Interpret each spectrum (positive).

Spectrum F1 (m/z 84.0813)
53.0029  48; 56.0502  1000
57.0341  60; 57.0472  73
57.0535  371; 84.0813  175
Ion formula C5H10N+; adduct and structure open. tR 15.3 min.
Annotated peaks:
m/z 56.0502 C3H6N+
m/z 84.0813 precursor
Chance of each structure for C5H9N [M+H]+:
Pentanenitrile, CCCCC#N 0.18
2-methyl-3-methylideneazetidine, C=C1CNC1C 0.04
something else 0.78

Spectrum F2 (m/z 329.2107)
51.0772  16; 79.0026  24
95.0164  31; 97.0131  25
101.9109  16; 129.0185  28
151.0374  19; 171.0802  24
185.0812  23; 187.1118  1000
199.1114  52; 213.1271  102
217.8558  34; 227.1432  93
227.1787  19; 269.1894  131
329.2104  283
C21H29O3+; most likely C21H28O3 as [M+H]+. No structure assigned. Class: Prenol lipids. tR 15.5 min.
Annotated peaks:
m/z 187.1118 C13H15O+
m/z 199.1114 C14H15O+
m/z 213.1271 C15H17O+
m/z 227.1432 C16H19O+
m/z 329.2104 precursor
Chance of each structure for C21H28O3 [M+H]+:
methyl 7-oxodehydroabietate, COC(=O)C1(C)CCCC2(C)c3ccc(C(C)C)cc3C(=O)CC12 0.49
COC(=O)C1(C)CCCC2(C)c3cc(O)c(C(C)C)cc3C=CC12 0.14
C=C(C)c1cc(O)cc2c1CCC1C(C)(C(=O)OC)CCCC21C 0.06
something else 0.31

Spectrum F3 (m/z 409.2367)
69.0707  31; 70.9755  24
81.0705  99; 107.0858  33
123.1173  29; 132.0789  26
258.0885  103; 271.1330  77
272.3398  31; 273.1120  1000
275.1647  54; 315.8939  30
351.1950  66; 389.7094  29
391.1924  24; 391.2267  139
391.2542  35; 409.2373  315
Ion formula C26H33O4+; adduct and structure open. tR 15.9 min.
Annotated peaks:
m/z 81.0705 C6H9+
m/z 258.0885 C15H14O4+•
m/z 271.1330 C17H19O3+
m/z 273.1120 C16H17O4+
m/z 275.1647 C17H23O3+
m/z 391.2267 C26H31O3+
m/z 409.2373 precursor

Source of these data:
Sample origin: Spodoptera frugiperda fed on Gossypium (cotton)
Mass spectrometer: Q Exactive
Preparation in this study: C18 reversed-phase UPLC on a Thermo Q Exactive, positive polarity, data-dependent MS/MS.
Sample metadata: method: C18 reversed phase UPLC, positive mode, Q Exactive; material: larval faeces
Study: Massive Cotton pos gutcontent faeces
